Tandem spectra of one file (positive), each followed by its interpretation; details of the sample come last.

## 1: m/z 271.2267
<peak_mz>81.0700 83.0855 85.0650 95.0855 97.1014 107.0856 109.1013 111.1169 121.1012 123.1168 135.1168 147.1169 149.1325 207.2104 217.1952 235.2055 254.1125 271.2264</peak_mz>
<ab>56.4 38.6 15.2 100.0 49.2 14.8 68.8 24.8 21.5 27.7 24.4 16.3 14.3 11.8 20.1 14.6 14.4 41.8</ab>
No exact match. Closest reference: FA 18:2;O ([M+H]+ 297.2424), shifted by -26.0157 (-C2H2). 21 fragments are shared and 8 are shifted. Likely C16H30O3, observed as [M+H]+. The formula is firmer than the structure. tR 10.3 min.
Peaks:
- 81.0700 C6H9+
- 83.0855 C6H11+
- 85.0650 C5H9O+
- 95.0855 C7H11+
- 97.1014 C7H13+
- 107.0856 C8H11+
- 109.1013 C8H13+
- 111.1169 C8H15+
- 121.1012 C9H13+
- 123.1168 C9H15+
- 135.1168 C10H15+
- 147.1169 C11H15+
- 149.1325 C11H17+
- 217.1952 C16H25+ (3 H2O lost)
- 235.2055 C16H27O+ (2 H2O lost)
- 271.2264 C16H31O3+ (precursor)

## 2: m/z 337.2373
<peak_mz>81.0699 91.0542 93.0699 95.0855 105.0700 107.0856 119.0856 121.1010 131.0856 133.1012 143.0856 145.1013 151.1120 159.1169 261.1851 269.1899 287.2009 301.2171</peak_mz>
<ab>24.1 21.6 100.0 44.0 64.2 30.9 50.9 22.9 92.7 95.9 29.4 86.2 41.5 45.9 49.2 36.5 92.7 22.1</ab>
The ion is C20H33O4+. tR 10.3 min.
Peaks:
- 81.0699 C6H9+
- 91.0542 C7H7+
- 93.0699 C7H9+
- 95.0855 C7H11+
- 105.0700 C8H9+
- 107.0856 C8H11+
- 119.0856 C9H11+
- 121.1010 C9H13+
- 131.0856 C10H11+
- 133.1012 C10H13+
- 143.0856 C11H11+
- 145.1013 C11H13+
- 151.1120 C10H15O+
- 159.1169 C12H15+
- 261.1851 C17H25O2+ (C3H8O2 lost)
- 269.1899 C19H25O+ (CH8O3 lost)
- 287.2009 C19H27O2+ (CH6O2 lost)
- 301.2171 C20H29O2+ (2 H2O lost)

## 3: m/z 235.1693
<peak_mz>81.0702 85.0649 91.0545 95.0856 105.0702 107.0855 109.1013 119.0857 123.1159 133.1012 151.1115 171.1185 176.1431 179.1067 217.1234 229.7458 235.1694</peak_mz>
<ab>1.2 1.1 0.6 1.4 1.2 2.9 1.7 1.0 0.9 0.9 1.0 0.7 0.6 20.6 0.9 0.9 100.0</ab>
Likely formula C15H22O2 ([M+H]+, ion C15H23O2+). tR 10.4 min.
Structure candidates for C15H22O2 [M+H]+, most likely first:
- 21% 3,5-Ditert-butyl-4-hydroxybenzaldehyde, CC(C)(C)c1cc(C=O)cc(C(C)(C)C)c1O
- 6% 3,5-Di-tert-butylsalicylaldehyde, CC(C)(C)c1cc(C=O)c(O)c(C(C)(C)C)c1
- 73% none of these
Peaks:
- 81.0702 C6H9+
- 85.0649 C5H9O+
- 95.0856 C7H11+
- 105.0702 C8H9+
- 107.0855 C8H11+
- 109.1013 C8H13+
- 119.0857 C9H11+
- 123.1159 C9H15+
- 133.1012 C10H13+
- 151.1115 C10H15O+ (C5H8O lost)
- 179.1067 C11H15O2+ (C4H8 lost)
- 235.1694 C15H23O2+ (precursor)

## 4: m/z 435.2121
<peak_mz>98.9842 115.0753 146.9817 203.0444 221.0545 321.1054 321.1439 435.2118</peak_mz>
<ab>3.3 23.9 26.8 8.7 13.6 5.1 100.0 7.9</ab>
Likely formula C18H37O8P ([M+Na]+, ion C18H37NaO8P+). tR 10.2 min.
Structure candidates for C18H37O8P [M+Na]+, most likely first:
- 11% bis(2-butoxyethyl) 2-(4-oxobutoxy)ethyl phosphate, CCCCOCCOP(=O)(OCCOCCCC)OCCOCCCC=O
- 8% CCCCOCCOP(=O)(OCCOCCCC)OCCOC(=O)CCC (in silico)
- 3% CCCCOCCOP(=O)(OCCOCCCC)OCCOC(=O)C(C)C (in silico)
- 78% none of these
Peaks:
- 115.0753 C6H11O2+
- 146.9817 C2H5NaO4P+
- 203.0444 C6H13NaO4P+
- 221.0545 C6H15NaO5P+
- 321.1439 C12H27NaO6P+
- 435.2118 C18H37NaO8P+ (precursor)

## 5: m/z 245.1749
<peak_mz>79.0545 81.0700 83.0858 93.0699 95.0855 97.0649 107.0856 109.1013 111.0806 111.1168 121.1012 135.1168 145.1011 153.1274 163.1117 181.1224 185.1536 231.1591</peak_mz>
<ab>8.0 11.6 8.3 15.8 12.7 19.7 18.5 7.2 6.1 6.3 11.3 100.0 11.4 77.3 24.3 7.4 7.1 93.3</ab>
Likely formula C13H24O4 ([M+H]+, ion C13H25O4+). Likely class: Fatty Acyls. tR 10.2 min.
Structure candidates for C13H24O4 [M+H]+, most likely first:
- 14% Dimethyl undecanedioate, COC(=O)CCCCCCCCCC(=O)OC
- 4% 12-methoxy-12-oxododecanoic acid, COC(=O)CCCCCCCCCCC(=O)O
- 82% none of these
Peaks:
- 79.0545 C6H7+
- 81.0700 C6H9+
- 83.0858 C6H11+
- 93.0699 C7H9+
- 95.0855 C7H11+
- 97.0649 C6H9O+
- 107.0856 C8H11+
- 109.1013 C8H13+
- 111.0806 C7H11O+
- 111.1168 C8H15+
- 121.1012 C9H13+
- 135.1168 C10H15+
- 145.1011 C11H13+
- 153.1274 C10H17O+ (C3H8O3 lost)
- 163.1117 C11H15O+ (C2H10O3 lost)
- 181.1224 C11H17O2+ (C2H8O2 lost)
- 185.1536 C11H21O2+ (C2H4O2 lost)
- 231.1591 C12H23O4+ (CH2 lost)

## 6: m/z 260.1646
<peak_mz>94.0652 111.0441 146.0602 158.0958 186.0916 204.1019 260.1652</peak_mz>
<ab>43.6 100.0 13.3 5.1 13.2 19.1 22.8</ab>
Likely formula C16H21NO2 ([M+H]+, ion C16H22NO2+). tR 10.1 min.
Peaks:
- 94.0652 C6H8N+
- 111.0441 C6H7O2+
- 146.0602 C9H8NO+
- 158.0958 C11H12N+
- 186.0916 C12H12NO+ (C4H10O lost)
- 204.1019 C12H14NO2+ (C4H8 lost)
- 260.1652 C16H22NO2+ (precursor)

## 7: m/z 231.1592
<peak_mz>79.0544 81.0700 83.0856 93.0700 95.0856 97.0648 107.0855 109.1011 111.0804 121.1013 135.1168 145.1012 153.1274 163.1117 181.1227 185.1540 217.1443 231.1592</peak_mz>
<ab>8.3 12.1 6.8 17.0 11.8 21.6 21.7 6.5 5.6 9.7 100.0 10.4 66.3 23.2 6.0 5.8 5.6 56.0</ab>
The ion is C12H23O4+. tR 10.2 min.
Peaks:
- 79.0544 C6H7+
- 81.0700 C6H9+
- 83.0856 C6H11+
- 93.0700 C7H9+
- 95.0856 C7H11+
- 97.0648 C6H9O+
- 107.0855 C8H11+
- 109.1011 C8H13+
- 111.0804 C7H11O+
- 121.1013 C9H13+
- 135.1168 C10H15+ (C2H8O4 lost)
- 145.1012 C11H13+ (CH10O4 lost)
- 153.1274 C10H17O+ (C2H6O3 lost)
- 163.1117 C11H15O+ (CH8O3 lost)
- 181.1227 C11H17O2+ (CH6O2 lost)
- 185.1540 C11H21O2+ (CH2O2 lost)
- 217.1443 C11H21O4+ (CH2 lost)
- 231.1592 C12H23O4+ (precursor)

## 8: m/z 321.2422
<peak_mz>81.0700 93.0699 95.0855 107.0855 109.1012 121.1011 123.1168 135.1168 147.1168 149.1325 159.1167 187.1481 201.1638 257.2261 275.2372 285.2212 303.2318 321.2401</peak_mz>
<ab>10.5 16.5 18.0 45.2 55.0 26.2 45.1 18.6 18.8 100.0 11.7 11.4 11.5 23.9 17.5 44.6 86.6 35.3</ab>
The ion is C20H33O3+. tR 10.2 min.
Peaks:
- 81.0700 C6H9+
- 93.0699 C7H9+
- 95.0855 C7H11+
- 107.0855 C8H11+
- 109.1012 C8H13+
- 121.1011 C9H13+
- 123.1168 C9H15+
- 135.1168 C10H15+
- 147.1168 C11H15+
- 149.1325 C11H17+
- 159.1167 C12H15+
- 187.1481 C14H19+
- 201.1638 C15H21+
- 257.2261 C19H29+ (CH2O2 + H2O lost)
- 275.2372 C19H31O+ (CH2O2 lost)
- 285.2212 C20H29O+ (2 H2O lost)
- 303.2318 C20H31O2+ (H2O lost)
- 321.2401 C20H33O3+ (precursor)

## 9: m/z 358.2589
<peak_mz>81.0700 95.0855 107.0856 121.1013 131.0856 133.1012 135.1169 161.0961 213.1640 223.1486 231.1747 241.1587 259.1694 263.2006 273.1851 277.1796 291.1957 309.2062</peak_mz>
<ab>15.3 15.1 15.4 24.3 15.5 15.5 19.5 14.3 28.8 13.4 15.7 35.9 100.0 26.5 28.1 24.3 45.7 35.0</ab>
The ion is C19H36NO5+. tR 10.4 min.
Peaks:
- 81.0700 C6H9+
- 95.0855 C7H11+
- 107.0856 C8H11+
- 121.1013 C9H13+
- 131.0856 C10H11+
- 133.1012 C10H13+
- 135.1169 C10H15+
- 161.0961 C11H13O+
- 213.1640 C16H21+
- 231.1747 C16H23O+
- 241.1587 C17H21O+
- 259.1694 C17H23O2+ (C2H13NO3 lost)
- 263.2006 C17H27O2+ (C2H9NO3 lost)
- 273.1851 C18H25O2+ (CH11NO3 lost)
- 277.1796 C17H25O3+ (C2H11NO2 lost)
- 291.1957 C18H27O3+ (CH9NO2 lost)
- 309.2062 C18H29O4+ (CH7NO lost)

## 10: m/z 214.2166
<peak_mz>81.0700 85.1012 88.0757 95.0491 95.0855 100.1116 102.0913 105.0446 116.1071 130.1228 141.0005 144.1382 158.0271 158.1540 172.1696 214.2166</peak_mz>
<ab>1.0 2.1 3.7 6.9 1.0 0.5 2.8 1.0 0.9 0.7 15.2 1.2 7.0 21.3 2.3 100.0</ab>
Likely formula C13H27NO ([M+H]+, ion C13H28NO+). tR 10.1 min.
Structure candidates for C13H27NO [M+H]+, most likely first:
- 10% N-pentyloctanamide, CCCCCCCC(=O)NCCCCC
- 10% N-butylnonanamide, CCCCCCCCC(=O)NCCCC
- 80% none of these
Peaks:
- 81.0700 C6H9+
- 85.1012 C6H13+
- 88.0757 C4H10NO+
- 95.0855 C7H11+
- 102.0913 C5H12NO+
- 116.1071 C6H14NO+ (C7H14 lost)
- 144.1382 C8H18NO+ (C5H10 lost)
- 158.1540 C9H20NO+ (C4H8 lost)
- 172.1696 C10H22NO+ (C3H6 lost)
- 214.2166 C13H28NO+ (precursor)

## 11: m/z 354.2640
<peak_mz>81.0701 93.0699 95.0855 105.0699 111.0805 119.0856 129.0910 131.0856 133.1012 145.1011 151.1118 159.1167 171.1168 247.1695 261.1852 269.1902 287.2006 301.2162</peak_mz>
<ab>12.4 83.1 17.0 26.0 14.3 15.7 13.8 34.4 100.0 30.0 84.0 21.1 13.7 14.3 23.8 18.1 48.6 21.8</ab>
Likely formula C20H32O4 ([M+NH4]+, ion C20H36NO4+). tR 10.3 min.
Peaks:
- 81.0701 C6H9+
- 93.0699 C7H9+
- 95.0855 C7H11+
- 105.0699 C8H9+
- 111.0805 C7H11O+
- 119.0856 C9H11+
- 129.0910 C7H13O2+
- 131.0856 C10H11+
- 133.1012 C10H13+
- 145.1011 C11H13+
- 151.1118 C10H15O+
- 159.1167 C12H15+
- 171.1168 C13H15+
- 261.1852 C17H25O2+ (C3H11NO2 lost)
- 269.1902 C19H25O+ (CH11NO3 lost)
- 287.2006 C19H27O2+ (CH9NO2 lost)
- 301.2162 C20H29O2+ (2 H2O + NH3 lost)

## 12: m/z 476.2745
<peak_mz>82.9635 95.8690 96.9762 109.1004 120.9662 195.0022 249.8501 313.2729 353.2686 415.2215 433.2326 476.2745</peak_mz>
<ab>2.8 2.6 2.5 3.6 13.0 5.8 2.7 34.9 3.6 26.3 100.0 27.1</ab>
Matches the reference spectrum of LPE 16:0: C21H44NO7P, ion [M+Na]+. The spectrum gives chain length, not branching or attachment site. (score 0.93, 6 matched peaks). tR 10.2 min.
Peaks:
- 195.0022 C3H9NaO6P+
- 313.2729 C19H37O3+
- 415.2215 C19H37NaO6P+ (C2H7NO lost)
- 433.2326 C19H39NaO7P+ (C2H5N lost)
- 476.2745 C21H44NNaO7P+ (precursor)

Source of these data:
Source given for the study: environmental samples
Mass spectrometer: Q Exactive
Sample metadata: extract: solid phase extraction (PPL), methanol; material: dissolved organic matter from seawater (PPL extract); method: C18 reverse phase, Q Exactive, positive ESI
Dataset: Lab ETNP 2017 and 2018
Tags: DOM, marine metabolomes
